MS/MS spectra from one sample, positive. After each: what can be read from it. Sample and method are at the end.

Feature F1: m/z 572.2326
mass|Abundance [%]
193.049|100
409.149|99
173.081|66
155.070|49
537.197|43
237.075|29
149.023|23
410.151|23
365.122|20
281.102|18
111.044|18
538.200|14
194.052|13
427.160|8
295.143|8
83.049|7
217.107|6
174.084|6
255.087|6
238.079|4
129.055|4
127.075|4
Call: Likely formula C26H34O13 ([M+NH4]+, ion C26H38NO13+). Likely class: Carboxylic acids and derivatives. (p = 0.96). RT 1278 s.
Assigned peaks: 83.049 C5H7O+; 111.044 C6H7O2+; 127.075 C7H11O2+; 129.055 C6H9O3+; 149.023 C8H5O3+; 155.070 C8H11O3+; 173.081 C8H13O4+; 193.049 C10H9O4+; 217.107 C10H17O5+; 237.075 C12H13O5+; 255.087 C12H15O6+; 281.102 C14H17O6+; 365.122 C18H21O8+; 409.149 C20H25O9+; 427.160 C20H27O10+; 537.197 C26H33O12+ (loss of H2O + NH3)

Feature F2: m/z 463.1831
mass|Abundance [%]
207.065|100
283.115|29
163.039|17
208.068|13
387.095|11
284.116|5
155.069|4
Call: Composition C24H28N2NaO6+; not identified further. This ion alone may not settle the call. (p = 0.90). RT 1290 s.
Assigned peaks: 163.039 C9H7O3+; 207.065 C11H11O4+; 283.115 C12H20NaO6+

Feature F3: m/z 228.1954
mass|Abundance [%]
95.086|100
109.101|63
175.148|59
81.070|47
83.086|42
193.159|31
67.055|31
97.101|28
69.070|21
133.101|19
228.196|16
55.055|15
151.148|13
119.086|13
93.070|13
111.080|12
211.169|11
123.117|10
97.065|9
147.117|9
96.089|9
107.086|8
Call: Composition C13H26NO2+; not identified further. Likely class: Fatty Acyls. (p = 1.00). RT 1286 s.
Assigned peaks: 55.055 C4H7+; 67.055 C5H7+; 69.070 C5H9+; 81.070 C6H9+; 83.086 C6H11+; 93.070 C7H9+; 95.086 C7H11+; 97.065 C6H9O+; 97.101 C7H13+; 107.086 C8H11+; 109.101 C8H13+; 111.080 C7H11O+; 119.086 C9H11+; 123.117 C9H15+; 133.101 C10H13+ (loss of C3H13NO2); 147.117 C11H15+ (loss of C2H11NO2); 151.148 C11H19+ (loss of C2H7NO2); 175.148 C13H19+ (loss of 2 H2O + NH3); 193.159 C13H21O+ (loss of H2O + NH3); 211.169 C13H23O2+ (loss of NH3); 228.196 precursor

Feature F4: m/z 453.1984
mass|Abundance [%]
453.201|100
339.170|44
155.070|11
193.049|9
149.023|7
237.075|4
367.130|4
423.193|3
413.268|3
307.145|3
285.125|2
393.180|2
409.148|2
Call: Likely formula C23H30N2O6 ([M+Na]+, ion C23H30N2NaO6+). This ion alone may not settle the call. (p = 0.92). RT 1278 s.
Assigned peaks: 149.023 C8H5O3+; 155.070 C8H11O3+; 193.049 C10H9O4+; 237.075 C12H13O5+; 393.180 C21H26N2NaO4+ (loss of C2H4O2); 453.201 precursor

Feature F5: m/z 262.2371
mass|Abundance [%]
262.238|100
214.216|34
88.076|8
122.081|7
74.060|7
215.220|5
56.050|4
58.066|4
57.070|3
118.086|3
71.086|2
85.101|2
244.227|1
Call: Composition C14H32NO3+; not identified further. (p = 0.98). RT 1272 s.
Assigned peaks: 56.050 C3H6N+; 57.070 C4H9+; 58.066 C3H8N+; 71.086 C5H11+; 74.060 C3H8NO+; 85.101 C6H13+; 88.076 C4H10NO+; 118.086 C5H12NO2+; 122.081 C4H12NO3+; 214.216 C13H28NO+ (loss of CH4O2); 244.227 C14H30NO2+ (loss of H2O); 262.238 precursor

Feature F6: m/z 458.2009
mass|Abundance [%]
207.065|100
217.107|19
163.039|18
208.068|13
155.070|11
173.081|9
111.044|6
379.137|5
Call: Likely formula C21H28O10 ([M+NH4]+, ion C21H32NO10+). Likely class: Benzene and substituted derivatives. (p = 0.98). RT 1290 s.
Assigned peaks: 111.044 C6H7O2+; 155.070 C8H11O3+; 163.039 C9H7O3+; 173.081 C8H13O4+; 207.065 C11H11O4+; 217.107 C10H17O5+; 379.137 C19H23O8+ (loss of C2H9NO2)

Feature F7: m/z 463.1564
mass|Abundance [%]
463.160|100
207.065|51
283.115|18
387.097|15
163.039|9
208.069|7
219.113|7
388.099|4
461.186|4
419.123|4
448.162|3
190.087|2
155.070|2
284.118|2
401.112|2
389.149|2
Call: Likely formula C21H28O10 ([M+Na]+, ion C21H28NaO10+). This ion alone may not settle the call. (p = 0.91). RT 1287 s.
Assigned peaks: 155.070 C8H11O3+; 163.039 C9H7O3+; 207.065 C11H11O4+; 283.115 C12H20NaO6+; 463.160 precursor

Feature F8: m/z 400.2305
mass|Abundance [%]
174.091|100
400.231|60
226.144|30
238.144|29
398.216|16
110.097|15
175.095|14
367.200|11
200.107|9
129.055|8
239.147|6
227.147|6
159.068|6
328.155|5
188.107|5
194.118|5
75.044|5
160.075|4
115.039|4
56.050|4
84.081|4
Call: No confident match or formula. RT 1292 s.

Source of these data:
Species: Mitragyna speciosa
MS platform: Q Exactive Plus
Material: leaf
Strain: red vein
Method: positive mode, Q Exactive Plus
Dataset: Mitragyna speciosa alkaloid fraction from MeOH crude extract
